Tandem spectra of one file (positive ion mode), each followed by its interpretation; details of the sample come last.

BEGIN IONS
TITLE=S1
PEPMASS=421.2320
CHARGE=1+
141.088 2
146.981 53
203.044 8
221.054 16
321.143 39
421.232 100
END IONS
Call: Ion C18H39NaO7P+, likely [M+Na]+ of C18H39O7P; structure open. Likely class: Organic phosphoric acids and derivatives. tR 6.5 min.
Annotated peaks: 141.088 C6H14NaO2+; 146.981 C2H5NaO4P+; 203.044 C6H13NaO4P+; 221.054 C6H15NaO5P+; 321.143 C12H27NaO6P+ (C6H12O lost); 421.232 precursor
Possible structures for C18H39O7P [M+Na]+ (probability): Tri(butoxyethyl)phosphate, CCCCOCCOP(=O)(OCCOCCCC)OCCOCCCC (17%); none of these (83%)

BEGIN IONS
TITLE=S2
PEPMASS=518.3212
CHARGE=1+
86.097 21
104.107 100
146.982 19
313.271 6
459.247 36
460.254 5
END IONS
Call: [M+Na]+ of LPC 16:0, C24H50NO7P; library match, given at the level the spectrum supports. Class: lysophosphatidylcholine. tR 6.2 min.
Annotated peaks: 86.097 C5H12N+; 104.107 C5H14NO+; 146.982 C2H5NaO4P+; 459.247 C21H41NaO7P+ (C3H9N lost)

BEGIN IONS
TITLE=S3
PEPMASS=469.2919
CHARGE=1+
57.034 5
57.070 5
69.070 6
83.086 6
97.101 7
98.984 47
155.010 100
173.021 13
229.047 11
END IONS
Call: Lipid LPG O-16:1 (C22H45O8P, [M+H]+); chains and positions are not fixed. tR 6.6 min.
Annotated peaks: 57.034 C3H5O+; 57.070 C4H9+; 69.070 C5H9+; 83.086 C6H11+; 97.101 C7H13+; 98.984 H4O4P+; 155.010 C3H8O5P+; 173.021 C3H10O6P+; 229.047 C6H14O7P+

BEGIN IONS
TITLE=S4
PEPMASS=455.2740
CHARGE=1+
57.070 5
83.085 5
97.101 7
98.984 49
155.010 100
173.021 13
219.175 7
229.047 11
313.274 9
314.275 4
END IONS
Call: Ion C21H44O8P+, likely [M+H]+ of C21H43O8P; structure open. Likely class: Glycerophospholipids. tR 6.2 min.
Annotated peaks: 57.070 C4H9+; 83.085 C6H11+; 97.101 C7H13+; 98.984 H4O4P+; 155.010 C3H8O5P+; 173.021 C3H10O6P+; 219.175 C15H23O+; 229.047 C6H14O7P+; 313.274 C19H37O3+ (C2H7O5P lost)

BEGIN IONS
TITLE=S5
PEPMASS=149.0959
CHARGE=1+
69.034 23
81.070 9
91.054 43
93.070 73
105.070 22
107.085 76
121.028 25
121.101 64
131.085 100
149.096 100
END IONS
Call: Ion formula C10H13O+; adduct and structure open. tR 6.1 min.
Annotated peaks: 69.034 C4H5O+ (C6H8 lost); 81.070 C6H9+ (C4H4O lost); 91.054 C7H7+ (C3H6O lost); 93.070 C7H9+ (C3H4O lost); 105.070 C8H9+ (C2H4O lost); 107.085 C8H11+ (C2H2O lost); 121.101 C9H13+ (CO lost); 131.085 C10H11+ (H2O lost); 149.096 precursor

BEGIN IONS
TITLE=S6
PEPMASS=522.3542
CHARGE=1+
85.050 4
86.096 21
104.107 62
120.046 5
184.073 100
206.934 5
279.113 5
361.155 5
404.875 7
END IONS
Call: lysophosphatidylcholine; LPC 18:1; C26H52NO7P; [M+H]+. Double-bond position and branching are not determined. tR 6.4 min.
Annotated peaks: 86.096 C5H12N+; 104.107 C5H14NO+; 184.073 C5H15NO4P+

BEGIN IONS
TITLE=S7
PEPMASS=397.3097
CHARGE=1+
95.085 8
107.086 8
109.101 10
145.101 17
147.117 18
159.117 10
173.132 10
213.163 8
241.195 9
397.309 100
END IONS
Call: Ion formula C27H41O2+; adduct and structure open. Likely class: Steroids and steroid derivatives. tR 5.8 min.
Annotated peaks: 95.085 C7H11+; 107.086 C8H11+; 109.101 C8H13+; 145.101 C11H13+; 147.117 C11H15+; 159.117 C12H15+; 173.132 C13H17+; 213.163 C16H21+ (C11H20O2 lost); 241.195 C18H25+ (C9H16O2 lost); 397.309 precursor

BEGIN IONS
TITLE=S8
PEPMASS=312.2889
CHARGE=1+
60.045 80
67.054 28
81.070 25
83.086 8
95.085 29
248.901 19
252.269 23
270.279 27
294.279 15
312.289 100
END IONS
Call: Ion formula C19H38NO2+; adduct and structure open. tR 6.6 min.
Annotated peaks: 60.045 C2H6NO+; 67.054 C5H7+; 81.070 C6H9+; 83.086 C6H11+; 95.085 C7H11+; 252.269 C17H34N+ (C2H4O2 lost); 270.279 C17H36NO+ (C2H2O lost); 294.279 C19H36NO+ (H2O lost); 312.289 precursor

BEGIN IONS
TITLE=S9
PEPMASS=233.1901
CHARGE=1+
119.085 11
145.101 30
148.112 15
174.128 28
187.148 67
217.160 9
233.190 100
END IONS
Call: Ion formula C16H25O+; adduct and structure open. tR 5.8 min.
Annotated peaks: 119.085 C9H11+ (C7H14O lost); 145.101 C11H13+ (C5H12O lost); 187.148 C14H19+ (C2H6O lost); 233.190 precursor

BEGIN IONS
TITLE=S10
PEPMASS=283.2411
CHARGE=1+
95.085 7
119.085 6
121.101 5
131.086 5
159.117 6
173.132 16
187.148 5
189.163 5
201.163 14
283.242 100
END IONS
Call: Ion formula C21H31+; adduct and structure open. tR 6.1 min.
Annotated peaks: 95.085 C7H11+ (C14H20 lost); 119.085 C9H11+ (C12H20 lost); 121.101 C9H13+ (C12H18 lost); 131.086 C10H11+ (C11H20 lost); 159.117 C12H15+ (C9H16 lost); 173.132 C13H17+ (C8H14 lost); 187.148 C14H19+ (C7H12 lost); 189.163 C14H21+ (C7H10 lost); 201.163 C15H21+ (C6H10 lost); 283.242 precursor
Possible structures for C21H34O2 [M+H-2H2O]+ (probability): C=CC1CCC2C3C(O)CC4CC(O)CCC4(C)C3CCC12C (15%); C=CC1CCC2C3CCC4CC(O)CCC4(C)C3CC(O)C12C (9%); none of these (76%)

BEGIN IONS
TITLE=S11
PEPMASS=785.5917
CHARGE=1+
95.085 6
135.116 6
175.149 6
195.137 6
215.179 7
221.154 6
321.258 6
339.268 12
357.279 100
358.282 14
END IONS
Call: Ion formula C48H81O8+; adduct and structure open. Likely class: Steroids and steroid derivatives. tR 5.8 min.
Annotated peaks: 95.085 C7H11+; 135.116 C10H15+; 175.149 C13H19+; 195.137 C12H19O2+; 215.179 C16H23+; 221.154 C14H21O2+; 321.258 C24H33+; 339.268 C24H35O+; 357.279 C24H37O2+
Possible structures for C24H40O4 [2M+H]+ (probability): Deoxycholic acid, CC(CCC(=O)O)C1CCC2C3CCC4CC(O)CCC4(C)C3CC(O)C12C (30%); ChenoDeoxyCholic acid, CC(CCC(=O)O)C1CCC2C3C(O)CC4CC(O)CCC4(C)C3CCC12C (13%); Hyodeoxycholic acid, CC(CCC(=O)O)C1CCC2C3CC(O)C4CC(O)CCC4(C)C3CCC12C (5%); CC(CCC(=O)O)C1CCC2C3CCC4CC(O)CCC4(C)C3C(O)CC12C (4%); 1beta,3alpha-Dihydroxy-5beta-cholan-24-oic Acid, CC(CCC(=O)O)C1CCC2C3CCC4CC(O)CC(O)C4(C)C3CCC12C (3%); none of these (45%)

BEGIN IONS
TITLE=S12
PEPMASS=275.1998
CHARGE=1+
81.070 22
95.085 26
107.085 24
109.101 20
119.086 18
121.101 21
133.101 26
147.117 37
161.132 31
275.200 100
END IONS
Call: Ion formula C18H27O2+; adduct and structure open. Likely class: Fatty Acyls. tR 5.7 min.
Annotated peaks: 81.070 C6H9+ (C12H18O2 lost); 95.085 C7H11+ (C11H16O2 lost); 107.085 C8H11+ (C10H16O2 lost); 109.101 C8H13+ (C10H14O2 lost); 119.086 C9H11+ (C9H16O2 lost); 121.101 C9H13+ (C9H14O2 lost); 133.101 C10H13+ (C8H14O2 lost); 147.117 C11H15+ (C7H12O2 lost); 161.132 C12H17+ (C6H10O2 lost); 275.200 precursor

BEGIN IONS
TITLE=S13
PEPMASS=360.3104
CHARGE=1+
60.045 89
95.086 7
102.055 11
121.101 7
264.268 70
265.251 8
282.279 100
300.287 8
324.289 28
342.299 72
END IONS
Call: C20H41NO4, seen as [M+H]+: Cer 20:0;O3. Only the total of carbons and double bonds is known. tR 6.4 min.
Annotated peaks: 60.045 C2H6NO+; 95.086 C7H11+; 102.055 C4H8NO2+; 121.101 C9H13+; 264.268 C18H34N+ (C2H8O4 lost); 282.279 C18H36NO+ (C2H6O3 lost); 324.289 C20H38NO2+ (2 H2O lost); 342.299 C20H40NO3+ (H2O lost)

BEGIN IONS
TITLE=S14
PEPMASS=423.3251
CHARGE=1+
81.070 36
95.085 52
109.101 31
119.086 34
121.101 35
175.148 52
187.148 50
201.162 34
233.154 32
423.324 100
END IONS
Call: Ion formula C29H43O2+; adduct and structure open. tR 5.8 min.
Annotated peaks: 81.070 C6H9+; 95.085 C7H11+; 109.101 C8H13+; 119.086 C9H11+; 121.101 C9H13+; 175.148 C13H19+; 187.148 C14H19+; 233.154 C15H21O2+ (C14H22 lost); 423.324 precursor

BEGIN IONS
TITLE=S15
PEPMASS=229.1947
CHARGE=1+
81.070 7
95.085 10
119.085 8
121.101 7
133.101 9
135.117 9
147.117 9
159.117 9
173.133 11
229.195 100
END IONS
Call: Ion formula C17H25+; adduct and structure open. tR 5.7 min.
Annotated peaks: 81.070 C6H9+ (C11H16 lost); 95.085 C7H11+ (C10H14 lost); 119.085 C9H11+ (C8H14 lost); 121.101 C9H13+ (C8H12 lost); 133.101 C10H13+ (C7H12 lost); 135.117 C10H15+ (C7H10 lost); 147.117 C11H15+ (C6H10 lost); 159.117 C12H15+ (C5H10 lost); 173.133 C13H17+ (C4H8 lost); 229.195 precursor

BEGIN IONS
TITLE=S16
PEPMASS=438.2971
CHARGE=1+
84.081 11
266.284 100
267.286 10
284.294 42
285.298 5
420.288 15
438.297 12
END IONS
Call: [M+H]+ of LPE O-16:1, C21H44NO6P; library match, given at the level the spectrum supports. tR 6.4 min.
Annotated peaks: 84.081 C5H10N+; 266.284 C18H36N+ (C3H9O6P lost); 284.294 C18H38NO+ (C3H7O5P lost); 420.288 C21H43NO5P+ (H2O lost); 438.297 precursor

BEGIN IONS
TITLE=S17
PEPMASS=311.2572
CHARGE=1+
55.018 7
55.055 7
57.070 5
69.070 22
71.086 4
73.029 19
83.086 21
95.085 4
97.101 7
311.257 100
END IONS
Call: Ion formula C19H35O3+; adduct and structure open. tR 6.3 min.
Annotated peaks: 55.018 C3H3O+; 55.055 C4H7+; 57.070 C4H9+; 69.070 C5H9+; 71.086 C5H11+; 73.029 C3H5O2+; 83.086 C6H11+; 95.085 C7H11+; 97.101 C7H13+; 311.257 precursor

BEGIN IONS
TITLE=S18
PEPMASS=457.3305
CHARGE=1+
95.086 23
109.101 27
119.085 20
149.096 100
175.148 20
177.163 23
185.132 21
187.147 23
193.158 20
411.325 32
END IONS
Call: Level 3: related to the [M+H]+ ion of Betulonic acid, C=C(C)C1CCC2(C(=O)O)CCC3(C)C(CCC4C5(C)CCC(=O)C(C)(C)C5CCC43C)C12, with +O -CH2 (+1.9793 Da). Formula C29H44O4, [M+H]+. The link is tentative. tR 6.1 min.
Annotated peaks: 95.086 C7H11+; 109.101 C8H13+; 119.085 C9H11+; 149.096 C10H13O+; 175.148 C13H19+; 177.163 C13H21+; 185.132 C14H17+; 187.147 C14H19+; 193.158 C13H21O+; 411.325 C28H43O2+ (CH2O2 lost)

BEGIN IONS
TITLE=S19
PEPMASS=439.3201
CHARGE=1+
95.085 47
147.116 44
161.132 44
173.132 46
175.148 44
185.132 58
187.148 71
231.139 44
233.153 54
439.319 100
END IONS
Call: Ion formula C29H43O3+; adduct and structure open. tR 6.1 min.
Annotated peaks: 95.085 C7H11+; 147.116 C11H15+; 161.132 C12H17+; 173.132 C13H17+; 175.148 C13H19+; 185.132 C14H17+; 187.148 C14H19+; 231.139 C15H19O2+; 233.153 C15H21O2+; 439.319 precursor

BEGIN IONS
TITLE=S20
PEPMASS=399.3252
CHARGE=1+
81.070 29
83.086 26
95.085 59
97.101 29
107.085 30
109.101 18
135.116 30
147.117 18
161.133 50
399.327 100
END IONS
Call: Ion formula C27H43O2+; adduct and structure open. Likely class: Steroids and steroid derivatives. tR 6.6 min.
Annotated peaks: 81.070 C6H9+; 83.086 C6H11+; 95.085 C7H11+; 97.101 C7H13+; 107.085 C8H11+; 109.101 C8H13+; 135.116 C10H15+; 147.117 C11H15+; 161.133 C12H17+; 399.327 precursor
Possible structures (probability): 3-hydroxy-5-cholestenoic acid, CC(CCCC(C)C1CCC2C3CC=C4CC(O)CCC4(C)C3CCC12C)C(=O)O as [M+H-H2O]+ (7%); 3beta,7beta-Dihydroxy-5beta-cholestan-26-oic acid, CC(CCCC(C)C1CCC2C3C(O)CC4CC(O)CCC4(C)C3CCC12C)C(=O)O as [M+H-2H2O]+ (6%); none of these (87%)

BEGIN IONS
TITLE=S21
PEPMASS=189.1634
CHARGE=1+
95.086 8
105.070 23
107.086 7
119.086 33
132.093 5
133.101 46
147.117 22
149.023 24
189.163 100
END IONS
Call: Ion formula C14H21+; adduct and structure open. tR 6.4 min.
Annotated peaks: 95.086 C7H11+ (C7H10 lost); 105.070 C8H9+ (C6H12 lost); 107.086 C8H11+ (C6H10 lost); 119.086 C9H11+ (C5H10 lost); 132.093 C10H12+•; 133.101 C10H13+ (C4H8 lost); 147.117 C11H15+ (C3H6 lost); 189.163 precursor
Possible structures for C14H22O [M+H-H2O]+ (probability): C=C(C)C1CCC2(C)CCC(O)C=C2C1 (5%); CC1=CC2(C=CC(C)O2)C(C(C)C)CC1 (3%); 7,7-dimethyl-6-methylidenetricyclo[6.2.1.01,5]undecan-3-ol, C=C1C2CC(O)CC23CCC(C3)C1(C)C (3%); none of these (89%)

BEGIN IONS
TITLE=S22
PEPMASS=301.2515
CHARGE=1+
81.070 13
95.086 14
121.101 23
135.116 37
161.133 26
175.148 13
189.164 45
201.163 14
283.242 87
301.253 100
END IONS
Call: Ion formula C21H33O+; adduct and structure open. Likely class: Steroids and steroid derivatives. tR 6.2 min.
Annotated peaks: 81.070 C6H9+; 95.086 C7H11+; 121.101 C9H13+ (C12H20O lost); 135.116 C10H15+ (C11H18O lost); 161.133 C12H17+ (C9H16O lost); 175.148 C13H19+ (C8H14O lost); 189.164 C14H21+ (C7H12O lost); 201.163 C15H21+ (C6H12O lost); 283.242 C21H31+ (H2O lost); 301.253 precursor

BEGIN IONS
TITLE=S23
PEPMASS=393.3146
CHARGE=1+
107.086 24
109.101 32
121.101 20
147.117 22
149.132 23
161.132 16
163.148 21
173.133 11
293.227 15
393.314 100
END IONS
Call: Ion formula C28H41O+; adduct and structure open. tR 6.1 min.
Annotated peaks: 107.086 C8H11+; 109.101 C8H13+; 121.101 C9H13+; 147.117 C11H15+; 149.132 C11H17+; 161.132 C12H17+; 163.148 C12H19+; 173.133 C13H17+; 393.314 precursor

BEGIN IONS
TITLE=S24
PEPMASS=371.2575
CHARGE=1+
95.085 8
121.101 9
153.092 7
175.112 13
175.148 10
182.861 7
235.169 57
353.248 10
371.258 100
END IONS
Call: Ion formula C24H35O3+; adduct and structure open. Likely class: Steroids and steroid derivatives. tR 6.2 min.
Annotated peaks: 95.085 C7H11+; 121.101 C9H13+; 153.092 C9H13O2+; 175.112 C12H15O+ (C12H20O2 lost); 175.148 C13H19+ (C11H16O3 lost); 235.169 C15H23O2+ (C9H12O lost); 353.248 C24H33O2+ (H2O lost); 371.258 precursor

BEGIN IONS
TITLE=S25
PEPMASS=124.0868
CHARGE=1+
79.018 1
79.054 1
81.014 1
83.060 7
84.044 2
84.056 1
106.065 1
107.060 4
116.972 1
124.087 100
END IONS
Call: Ion formula C6H10N3+; adduct and structure open. tR 6.5 min.
Annotated peaks: 83.060 C4H7N2+ (C2H3N lost); 84.056 C3H6N3+ (C3H4 lost); 107.060 C6H7N2+ (NH3 lost); 124.087 precursor

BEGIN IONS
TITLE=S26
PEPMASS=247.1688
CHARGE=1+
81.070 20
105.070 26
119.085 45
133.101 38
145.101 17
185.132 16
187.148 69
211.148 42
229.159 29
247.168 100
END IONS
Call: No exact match. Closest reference: 7-methylidene-10-oxo-4-propan-2-ylundec-5-enoic acid, C=C(C=CC(CCC(=O)O)C(C)C)CCC(C)=O ([M+H-H2O]+ 235.1693), shifted by +12.0000 (+C). That gives C16H23O2+. Treat the relationship as a lead only. tR 5.7 min.
Annotated peaks: 81.070 C6H9+ (C10H14O2 lost); 105.070 C8H9+ (C8H14O2 lost); 119.085 C9H11+ (C7H12O2 lost); 133.101 C10H13+ (C6H10O2 lost); 145.101 C11H13+ (C5H10O2 lost); 185.132 C14H17+ (C2H6O2 lost); 187.148 C14H19+ (C2H4O2 lost); 211.148 C16H19+ (2 H2O lost); 229.159 C16H21O+ (H2O lost); 247.168 precursor

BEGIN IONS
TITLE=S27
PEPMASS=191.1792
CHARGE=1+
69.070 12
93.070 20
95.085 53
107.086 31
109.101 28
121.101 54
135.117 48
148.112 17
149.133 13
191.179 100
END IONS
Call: Ion formula C14H23+; adduct and structure open. tR 5.8 min.
Annotated peaks: 69.070 C5H9+ (C9H14 lost); 93.070 C7H9+ (C7H14 lost); 95.085 C7H11+ (C7H12 lost); 107.086 C8H11+ (C6H12 lost); 109.101 C8H13+ (C6H10 lost); 121.101 C9H13+ (C5H10 lost); 135.117 C10H15+ (C4H8 lost); 149.133 C11H17+ (C3H6 lost); 191.179 precursor

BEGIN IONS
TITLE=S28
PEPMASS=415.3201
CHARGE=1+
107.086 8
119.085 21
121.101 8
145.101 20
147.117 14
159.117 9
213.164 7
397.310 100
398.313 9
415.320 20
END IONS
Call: Ion formula C27H43O3+; adduct and structure open. Likely class: Steroids and steroid derivatives. tR 5.8 min.
Annotated peaks: 107.086 C8H11+; 119.085 C9H11+; 121.101 C9H13+; 145.101 C11H13+; 147.117 C11H15+; 159.117 C12H15+; 213.164 C16H21+; 397.310 C27H41O2+ (H2O lost); 415.320 precursor

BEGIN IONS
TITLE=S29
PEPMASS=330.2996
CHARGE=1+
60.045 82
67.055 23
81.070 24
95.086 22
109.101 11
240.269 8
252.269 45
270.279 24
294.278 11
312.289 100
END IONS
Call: Ion C19H40NO3+, likely [M+H]+ of C19H39NO3; structure open. tR 6.6 min.
Annotated peaks: 60.045 C2H6NO+; 67.055 C5H7+; 81.070 C6H9+; 95.086 C7H11+; 109.101 C8H13+; 240.269 C16H34N+ (C3H6O3 lost); 252.269 C17H34N+ (C2H6O3 lost); 270.279 C17H36NO+ (C2H4O2 lost); 312.289 C19H38NO2+ (H2O lost)

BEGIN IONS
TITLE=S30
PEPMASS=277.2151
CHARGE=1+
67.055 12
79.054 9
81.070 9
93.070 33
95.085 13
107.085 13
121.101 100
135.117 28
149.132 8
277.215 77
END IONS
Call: Ion formula C18H29O2+; adduct and structure open. Likely class: Fatty Acyls. tR 6.2 min.
Annotated peaks: 67.055 C5H7+; 79.054 C6H7+ (C12H22O2 lost); 81.070 C6H9+ (C12H20O2 lost); 93.070 C7H9+ (C11H20O2 lost); 95.085 C7H11+ (C11H18O2 lost); 107.085 C8H11+ (C10H18O2 lost); 121.101 C9H13+ (C9H16O2 lost); 135.117 C10H15+ (C8H14O2 lost); 149.132 C11H17+ (C7H12O2 lost); 277.215 precursor

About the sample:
Sample origin: Rattus
MS platform: Q Exactive
Preparation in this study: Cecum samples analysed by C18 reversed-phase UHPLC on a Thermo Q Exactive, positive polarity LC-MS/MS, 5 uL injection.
Material: cecum
Method: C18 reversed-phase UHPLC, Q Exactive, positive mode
Dataset: SEED - Rat Cecum
Repository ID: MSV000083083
